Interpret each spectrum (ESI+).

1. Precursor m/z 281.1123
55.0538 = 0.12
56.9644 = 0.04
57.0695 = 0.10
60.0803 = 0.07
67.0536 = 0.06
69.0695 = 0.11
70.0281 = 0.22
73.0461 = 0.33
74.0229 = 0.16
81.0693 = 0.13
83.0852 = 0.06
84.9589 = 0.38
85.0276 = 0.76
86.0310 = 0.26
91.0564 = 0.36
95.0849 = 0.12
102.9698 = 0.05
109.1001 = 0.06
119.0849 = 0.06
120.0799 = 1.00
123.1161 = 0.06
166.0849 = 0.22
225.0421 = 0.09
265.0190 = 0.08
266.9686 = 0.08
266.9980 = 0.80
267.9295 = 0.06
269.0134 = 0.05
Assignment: Ion C13H17N2O5+, likely [M+H]+ of C13H16N2O5; structure open. Retention time: 7.6 min.
Chance of each structure for C13H16N2O5 [M+H]+: Asp-Phe, NC(CC(=O)O)C(=O)NC(Cc1ccccc1)C(=O)O, p=30%; beta-aspartyl-phenylalanine, NC(CC(=O)NC(Cc1ccccc1)C(=O)O)C(=O)O, p=27%; something else, p=43%
Assigned peaks: 55.0538 C4H7+; 57.0695 C4H9+; 60.0803 C3H10N+; 67.0536 C5H7+; 69.0695 C5H9+; 70.0281 C3H4NO+; 74.0229 C2H4NO2+; 81.0693 C6H9+; 83.0852 C6H11+; 85.0276 C4H5O2+; 95.0849 C7H11+; 109.1001 C8H13+; 119.0849 C9H11+; 120.0799 C8H10N+; 123.1161 C9H15+; 166.0849 C9H12NO2+

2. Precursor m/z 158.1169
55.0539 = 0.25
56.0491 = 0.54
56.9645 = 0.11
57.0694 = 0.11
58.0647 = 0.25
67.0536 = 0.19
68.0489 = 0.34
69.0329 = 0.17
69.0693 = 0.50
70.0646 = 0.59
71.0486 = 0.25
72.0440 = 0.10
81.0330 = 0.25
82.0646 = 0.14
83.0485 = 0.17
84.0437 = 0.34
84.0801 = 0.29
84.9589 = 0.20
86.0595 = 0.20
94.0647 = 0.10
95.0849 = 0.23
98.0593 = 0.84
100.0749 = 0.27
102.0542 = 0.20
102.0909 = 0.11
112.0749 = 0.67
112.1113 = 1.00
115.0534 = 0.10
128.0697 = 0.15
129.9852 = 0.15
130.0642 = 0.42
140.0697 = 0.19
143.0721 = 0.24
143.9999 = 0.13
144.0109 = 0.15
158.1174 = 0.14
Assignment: Ion C8H16NO2+, likely [M+H]+ of C8H15NO2; structure open. Retention time: 7.7 min.
Assigned peaks: 55.0539 C4H7+; 56.0491 C3H6N+; 57.0694 C4H9+; 58.0647 C3H8N+; 67.0536 C5H7+ loss of C3H9NO2; 68.0489 C4H6N+ loss of C4H10O2; 69.0329 C4H5O+ loss of C4H11NO; 69.0693 C5H9+ loss of C3H7NO2; 70.0646 C4H8N+ loss of C4H8O2; 71.0486 C4H7O+ loss of C4H9NO; 72.0440 C3H6NO+ loss of C5H10O; 81.0330 C5H5O+ loss of C3H11NO; 82.0646 C5H8N+ loss of C3H8O2; 83.0485 C5H7O+ loss of C3H9NO; 84.0437 C4H6NO+ loss of C4H10O; 84.0801 C5H10N+ loss of C3H6O2; 86.0595 C4H8NO+ loss of C4H8O; 94.0647 C6H8N+ loss of C2H8O2; 95.0849 C7H11+ loss of CH5NO2; 98.0593 C5H8NO+ loss of C3H8O; 100.0749 C5H10NO+ loss of C3H6O; 102.0542 C4H8NO2+ loss of C4H8; 102.0909 C5H12NO+ loss of C3H4O; 112.0749 C6H10NO+ loss of C2H6O; 112.1113 C7H14N+ loss of CH2O2; 128.0697 C6H10NO2+ loss of C2H6; 158.1174 C8H16NO2+ (precursor)

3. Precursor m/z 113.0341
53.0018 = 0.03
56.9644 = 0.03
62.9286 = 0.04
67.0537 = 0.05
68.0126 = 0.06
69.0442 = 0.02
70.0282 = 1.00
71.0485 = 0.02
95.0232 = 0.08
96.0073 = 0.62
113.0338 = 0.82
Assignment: Composition C4H5N2O2+; not identified further. Retention time: 7.7 min.
Assigned peaks: 68.0126 C3H2NO+ loss of CH3NO; 70.0282 C3H4NO+ loss of HNCO; 95.0232 C4H3N2O+ loss of H2O; 96.0073 C4H2NO2+ loss of NH3; 113.0338 C4H5N2O2+ (precursor)

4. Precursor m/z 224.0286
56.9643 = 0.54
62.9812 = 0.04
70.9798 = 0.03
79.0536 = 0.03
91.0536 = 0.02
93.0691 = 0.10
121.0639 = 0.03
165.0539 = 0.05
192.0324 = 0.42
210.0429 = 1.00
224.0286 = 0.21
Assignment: No annotation. Retention time: 7.7 min.

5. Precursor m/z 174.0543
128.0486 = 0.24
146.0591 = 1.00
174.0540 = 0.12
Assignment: Ion C10H8NO2+, likely [M+H]+ of C10H7NO2; structure open. Retention time: 7.8 min.
Chance of each structure for C10H7NO2 [M+H]+: 2-quinolinecarboxylic acid, O=C(O)c1ccc2ccccc2n1, p=38%; something else, p=62%
Assigned peaks: 128.0486 C9H6N+ loss of CH2O2; 146.0591 C9H8NO+ loss of CO; 174.0540 C10H8NO2+ (precursor)

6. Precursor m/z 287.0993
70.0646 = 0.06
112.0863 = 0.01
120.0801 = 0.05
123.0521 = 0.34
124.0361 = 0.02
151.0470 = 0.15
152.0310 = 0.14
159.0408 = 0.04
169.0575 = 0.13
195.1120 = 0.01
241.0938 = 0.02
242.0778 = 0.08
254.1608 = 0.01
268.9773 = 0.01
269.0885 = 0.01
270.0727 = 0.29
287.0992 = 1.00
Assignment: Phenylacetylglutamine, C13H16N2O4, [M+Na]+, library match (level 2). SMILES NC(=O)CCC(NC(=O)Cc1ccccc1)C(=O)O. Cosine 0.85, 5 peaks. Retention time: 7.9 min.
Assigned peaks: 123.0521 C4H8N2NaO+; 151.0470 C5H8N2NaO2+; 152.0310 C5H7NNaO3+; 169.0575 C5H10N2NaO3+; 270.0727 C13H13NNaO4+ loss of NH3; 287.0992 C13H16N2NaO4+ (precursor)

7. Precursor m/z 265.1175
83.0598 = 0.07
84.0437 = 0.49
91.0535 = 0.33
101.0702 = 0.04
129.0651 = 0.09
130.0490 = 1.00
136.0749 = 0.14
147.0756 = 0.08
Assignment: C13H16N2O4, seen as [M+H]+. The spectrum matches Phenylacetylglutamine, NC(=O)CCC(NC(=O)Cc1ccccc1)C(=O)O (MSI level 2). Retention time: 7.9 min.
Assigned peaks: 83.0598 C4H7N2+; 84.0437 C4H6NO+; 91.0535 C7H7+ benzyl/tropylium; 101.0702 C4H9N2O+; 129.0651 C5H9N2O2+; 130.0490 C5H8NO3+ (piece *C(CCC(N)=O)C(=O)O); 136.0749 C8H10NO+ (piece *NC(=O)Cc1ccccc1); 147.0756 C5H11N2O3+ (piece *NC(CCC(N)=O)C(=O)O)

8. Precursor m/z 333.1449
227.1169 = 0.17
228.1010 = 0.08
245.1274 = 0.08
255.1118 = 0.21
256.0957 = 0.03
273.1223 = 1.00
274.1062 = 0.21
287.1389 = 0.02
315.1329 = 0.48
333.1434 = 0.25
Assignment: Composition C17H21N2O5+; not identified further. Retention time: 8.2 min.
Chance of each structure for C17H20N2O5 [M+H]+: CC1=C(CCC(=O)O)C(=O)NC1=Cc1[nH]cc(CCC(=O)O)c1C (in silico), p=6%; CCC1=C(C)C(=O)NC1=Cc1[nH]c(C(=O)O)c(CCC(=O)O)c1C, p=5%; something else, p=89%
Assigned peaks: 227.1169 C14H15N2O+; 228.1010 C14H14NO2+; 245.1274 C14H17N2O2+ loss of C3H4O3; 255.1118 C15H15N2O2+ loss of C2H6O3; 273.1223 C15H17N2O3+ loss of C2H4O2; 274.1062 C15H16NO4+ loss of C2H5NO; 315.1329 C17H19N2O4+ loss of H2O; 333.1434 C17H21N2O5+ (precursor)

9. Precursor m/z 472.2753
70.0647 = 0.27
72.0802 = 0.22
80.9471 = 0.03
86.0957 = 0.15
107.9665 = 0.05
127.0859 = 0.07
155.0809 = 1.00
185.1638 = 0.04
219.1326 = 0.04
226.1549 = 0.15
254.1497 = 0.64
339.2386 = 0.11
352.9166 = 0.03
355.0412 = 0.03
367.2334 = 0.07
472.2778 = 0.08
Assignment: Ion C21H38N5O7+, likely [M+H]+ of C21H37N5O7; structure open. Retention time: 8.2 min.
Chance of each structure for C21H37N5O7 [M+H]+: CCC(C)C(NC(=O)C(NC(=O)CNC(=O)C1CCCN1)C(C)C)C(=O)NC(CO)C(=O)O (in silico), p=10%; CC(C)CC(NC(=O)C(NC(=O)CNC(=O)C1CCCN1)C(C)C)C(=O)NC(CO)C(=O)O (in silico), p=4%; something else, p=86%
Assigned peaks: 70.0647 C4H8N+; 72.0802 C4H10N+; 86.0957 C5H12N+; 127.0859 C6H11N2O+; 155.0809 C7H11N2O2+; 219.1326 C9H19N2O4+; 254.1497 C14H22O4+•; 472.2778 C21H38N5O7+ (precursor)

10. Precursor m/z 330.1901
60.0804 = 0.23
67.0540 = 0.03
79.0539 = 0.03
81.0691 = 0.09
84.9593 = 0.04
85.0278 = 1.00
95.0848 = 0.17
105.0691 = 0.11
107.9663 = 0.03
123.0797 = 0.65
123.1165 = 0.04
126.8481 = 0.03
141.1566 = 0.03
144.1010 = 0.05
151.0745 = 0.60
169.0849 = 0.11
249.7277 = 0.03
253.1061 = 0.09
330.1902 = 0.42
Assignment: [M+H]+ of CAR 9:2;O2, C16H27NO6 (rule-based lipid annotation). Retention time: 8.3 min.
Assigned peaks: 60.0804 C3H10N+; 81.0691 C6H9+; 85.0278 C4H5O2+; 95.0848 C7H11+; 105.0691 C8H9+; 123.0797 C8H11O+; 123.1165 C9H15+; 144.1010 C7H14NO2+; 151.0745 C9H11O2+; 169.0849 C9H13O3+; 253.1061 C13H17O5+ loss of C3H11NO; 330.1902 C16H28NO6+ (precursor)

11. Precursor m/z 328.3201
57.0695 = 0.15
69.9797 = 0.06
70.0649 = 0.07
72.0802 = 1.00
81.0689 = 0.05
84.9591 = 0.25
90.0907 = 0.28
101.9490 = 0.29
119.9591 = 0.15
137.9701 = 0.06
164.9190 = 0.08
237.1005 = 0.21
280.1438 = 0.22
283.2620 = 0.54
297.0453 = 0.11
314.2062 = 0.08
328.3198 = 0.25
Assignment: Ion C20H42NO2+, likely [M+H]+ of C20H41NO2; structure open. Retention time: 8.4 min.
Chance of each structure for C20H41NO2 [M+H]+: 1-(dimethylamino)ethyl hexadecanoate, CCCCCCCCCCCCCCCC(=O)OC(C)N(C)C, p=9%; 2-(dimethylamino)ethyl hexadecanoate, CCCCCCCCCCCCCCCC(=O)OCCN(C)C, p=4%; something else, p=87%
Assigned peaks: 57.0695 C4H9+; 70.0649 C4H8N+; 72.0802 C4H10N+; 81.0689 C6H9+; 90.0907 C4H12NO+; 283.2620 C18H35O2+ loss of C2H7N; 328.3198 C20H42NO2+ (precursor)

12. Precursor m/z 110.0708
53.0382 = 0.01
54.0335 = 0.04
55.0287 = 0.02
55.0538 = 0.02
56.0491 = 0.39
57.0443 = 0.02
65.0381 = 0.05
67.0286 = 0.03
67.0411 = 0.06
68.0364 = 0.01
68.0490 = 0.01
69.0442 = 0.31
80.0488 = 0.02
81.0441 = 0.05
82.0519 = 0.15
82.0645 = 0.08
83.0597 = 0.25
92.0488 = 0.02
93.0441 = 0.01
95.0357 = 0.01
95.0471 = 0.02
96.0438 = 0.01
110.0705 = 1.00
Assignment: Composition C5H8N3+; not identified further. Retention time: 8.4 min.
Assigned peaks: 54.0335 C3H4N+ loss of C2H4N2; 55.0287 C2H3N2+ loss of C3H5N; 55.0538 C4H7+ loss of CHN3; 56.0491 C3H6N+ loss of C2H2N2; 57.0443 C2H5N2+ loss of C3H3N; 67.0286 C3H3N2+ loss of C2H5N; 69.0442 C3H5N2+ loss of C2H3N; 81.0441 C4H5N2+ loss of CH3N; 83.0597 C4H7N2+ loss of HCN; 110.0705 C5H8N3+ (precursor)

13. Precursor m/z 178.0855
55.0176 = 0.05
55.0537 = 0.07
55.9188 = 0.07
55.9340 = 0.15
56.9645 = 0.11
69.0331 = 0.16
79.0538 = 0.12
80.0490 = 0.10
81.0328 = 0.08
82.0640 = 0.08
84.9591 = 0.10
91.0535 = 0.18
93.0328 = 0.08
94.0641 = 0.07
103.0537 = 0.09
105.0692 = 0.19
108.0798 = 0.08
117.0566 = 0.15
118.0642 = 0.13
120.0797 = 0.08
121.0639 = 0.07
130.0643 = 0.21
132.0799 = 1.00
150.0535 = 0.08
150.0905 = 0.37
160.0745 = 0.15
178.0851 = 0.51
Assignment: Composition C10H12NO2+; not identified further. Retention time: 8.5 min.
Assigned peaks: 55.0176 C3H3O+; 55.0537 C4H7+; 69.0331 C4H5O+; 79.0538 C6H7+ loss of C4H5NO2; 80.0490 C5H6N+ loss of C5H6O2; 81.0328 C5H5O+ loss of C5H7NO; 82.0640 C5H8N+ loss of C5H4O2; 91.0535 C7H7+ loss of C3H5NO2; 93.0328 C6H5O+ loss of C4H7NO; 94.0641 C6H8N+ loss of C4H4O2; 103.0537 C8H7+ loss of C2H5NO2; 105.0692 C8H9+ loss of C2H3NO2; 108.0798 C7H10N+ loss of C3H2O2; 117.0566 C8H7N+•; 118.0642 C8H8N+ loss of C2H4O2; 120.0797 C8H10N+ loss of C2H2O2; 121.0639 C8H9O+ loss of C2H3NO; 130.0643 C9H8N+ loss of CH4O2; 132.0799 C9H10N+ loss of CH2O2; 150.0535 C8H8NO2+ loss of C2H4; 150.0905 C9H12NO+ loss of CO; 160.0745 C10H10NO+ loss of H2O; 178.0851 C10H12NO2+ (precursor)

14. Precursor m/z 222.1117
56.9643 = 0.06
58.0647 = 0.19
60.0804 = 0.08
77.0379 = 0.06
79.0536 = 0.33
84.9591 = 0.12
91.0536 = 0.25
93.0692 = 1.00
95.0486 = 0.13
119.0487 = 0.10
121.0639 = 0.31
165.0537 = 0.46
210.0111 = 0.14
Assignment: Composition C12H16NO3+; not identified further. Retention time: 8.8 min.
Chance of each structure for C12H15NO3 [M+H]+: hydrocotarnine, COc1c2c(cc3c1OCO3)CCN(C)C2, p=11%; something else, p=89%
Assigned peaks: 58.0647 C3H8N+; 60.0804 C3H10N+; 77.0379 C6H5+; 79.0536 C6H7+; 91.0536 C7H7+; 93.0692 C7H9+; 95.0486 C6H7O+; 119.0487 C8H7O+; 121.0639 C8H9O+; 165.0537 C9H9O3+ loss of C3H7N

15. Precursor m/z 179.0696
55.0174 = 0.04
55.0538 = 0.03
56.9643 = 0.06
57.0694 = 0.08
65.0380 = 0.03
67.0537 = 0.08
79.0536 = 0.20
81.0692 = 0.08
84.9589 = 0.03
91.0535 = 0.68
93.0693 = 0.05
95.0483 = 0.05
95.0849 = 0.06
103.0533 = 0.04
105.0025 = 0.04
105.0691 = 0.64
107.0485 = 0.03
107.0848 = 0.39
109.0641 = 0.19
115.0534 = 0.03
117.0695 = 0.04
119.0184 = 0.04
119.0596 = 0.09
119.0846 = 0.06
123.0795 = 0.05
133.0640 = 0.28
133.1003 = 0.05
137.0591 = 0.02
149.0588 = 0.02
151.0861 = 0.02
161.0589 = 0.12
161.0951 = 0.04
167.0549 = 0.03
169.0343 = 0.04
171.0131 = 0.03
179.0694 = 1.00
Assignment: Composition C10H11O3+; not identified further. Retention time: 8.9 min.
Assigned peaks: 55.0174 C3H3O+; 55.0538 C4H7+; 65.0380 C5H5+; 67.0537 C5H7+; 79.0536 C6H7+; 81.0692 C6H9+ loss of C4H2O3; 91.0535 C7H7+ loss of C3H4O3; 93.0693 C7H9+ loss of C3H2O3; 95.0483 C6H7O+ loss of C4H4O2; 95.0849 C7H11+ loss of C3O3; 103.0533 C8H7+ loss of C2H4O3; 105.0691 C8H9+ loss of C2H2O3; 107.0485 C7H7O+ loss of C3H4O2; 107.0848 C8H11+ loss of C2O3; 109.0641 C7H9O+ loss of C3H2O2; 115.0534 C9H7+ loss of CH2O2 + H2O; 117.0695 C9H9+ loss of CH2O3; 123.0795 C8H11O+ loss of C2O2; 133.0640 C9H9O+ loss of CH2O2; 161.0589 C10H9O2+ loss of H2O; 179.0694 C10H11O3+ (precursor)

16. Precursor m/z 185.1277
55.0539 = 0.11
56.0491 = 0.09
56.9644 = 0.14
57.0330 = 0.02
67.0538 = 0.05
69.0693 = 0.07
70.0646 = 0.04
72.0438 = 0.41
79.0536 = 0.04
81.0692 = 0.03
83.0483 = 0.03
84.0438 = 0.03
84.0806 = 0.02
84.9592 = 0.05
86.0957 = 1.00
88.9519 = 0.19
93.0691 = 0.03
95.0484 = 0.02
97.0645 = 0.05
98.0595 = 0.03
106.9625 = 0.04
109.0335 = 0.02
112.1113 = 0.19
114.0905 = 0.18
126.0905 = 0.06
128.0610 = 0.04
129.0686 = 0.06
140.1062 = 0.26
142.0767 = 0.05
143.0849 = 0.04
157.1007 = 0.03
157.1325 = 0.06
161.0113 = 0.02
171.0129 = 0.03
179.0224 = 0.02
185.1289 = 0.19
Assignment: Composition C9H17N2O2+; not identified further. Retention time: 9.0 min.
Chance of each structure for C9H16N2O2 [M+H]+: 3-methyl-6-(2-methylpropyl)piperazine-2,5-dione, CC(C)CC1NC(=O)C(C)NC1=O, p=11%; 3-[(2S)-Butan-2-yl]-6-methylpiperazine-2,5-dione, CCC(C)C1NC(=O)C(C)NC1=O, p=4%; something else, p=85%
Assigned peaks: 55.0539 C4H7+; 56.0491 C3H6N+; 67.0538 C5H7+; 69.0693 C5H9+; 72.0438 C3H6NO+; 79.0536 C6H7+; 86.0957 C5H12N+ loss of C4H5NO2; 97.0645 C6H9O+ loss of C3H8N2O; 112.1113 C7H14N+ loss of C2H3NO2; 114.0905 C6H12NO+ loss of C3H5NO; 126.0905 C7H12NO+ loss of C2H5NO; 140.1062 C8H14NO+ loss of CH3NO; 157.1325 C8H17N2O+ loss of CO; 185.1289 C9H17N2O2+ (precursor)

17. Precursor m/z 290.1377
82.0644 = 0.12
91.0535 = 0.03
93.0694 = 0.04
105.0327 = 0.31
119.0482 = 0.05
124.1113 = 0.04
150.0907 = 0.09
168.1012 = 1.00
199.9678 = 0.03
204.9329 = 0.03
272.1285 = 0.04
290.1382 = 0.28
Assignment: Putatively Benzoylecgonine (C16H19NO4, [M+H]+): CN1C2CCC1C(C(=O)O)C(OC(=O)c1ccccc1)C2. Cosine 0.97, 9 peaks. Retention time: 9.0 min.
Assigned peaks: 82.0644 C5H8N+; 91.0535 C7H7+; 93.0694 C7H9+; 105.0327 C7H5O+ benzoyl; 119.0482 C8H7O+; 124.1113 C8H14N+; 150.0907 C9H12NO+; 168.1012 C9H14NO2+ (piece *C1CC2CCC(C1C(=O)O)N2C); 290.1382 C16H20NO4+ (precursor)

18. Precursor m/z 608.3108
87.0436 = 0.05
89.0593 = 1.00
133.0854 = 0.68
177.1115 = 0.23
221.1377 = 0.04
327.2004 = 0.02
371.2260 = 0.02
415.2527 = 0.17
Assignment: Ion C24H50NO16+, likely [M+NH4]+ of C24H46O16; structure open. Retention time: 9.2 min.
Chance of each structure for C24H46O16 [M+NH4]+: O=C(O)C1OC(OCCOCCOCCOCCOCCOCCOCCOCCOCCO)C(O)C(O)C1O (in silico), p=12%; something else, p=88%
Assigned peaks: 87.0436 C4H7O2+; 89.0593 C4H9O2+; 133.0854 C6H13O3+; 177.1115 C8H17O4+; 221.1377 C10H21O5+; 415.2527 C21H37NO7+•

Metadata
Source: Homo sapiens
Instrument: Orbitrap Fusion Lumos
Study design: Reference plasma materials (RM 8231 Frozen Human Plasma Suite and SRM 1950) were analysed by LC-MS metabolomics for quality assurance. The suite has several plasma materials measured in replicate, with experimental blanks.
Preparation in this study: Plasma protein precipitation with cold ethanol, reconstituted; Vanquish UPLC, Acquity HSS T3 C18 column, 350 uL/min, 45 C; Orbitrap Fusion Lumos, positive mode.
Run details: group: suite 2 material C; material: plasma (NIST RM 8231 suite); method: C18 HSS T3, positive mode; extract: cold ethanol protein precipitation
Title: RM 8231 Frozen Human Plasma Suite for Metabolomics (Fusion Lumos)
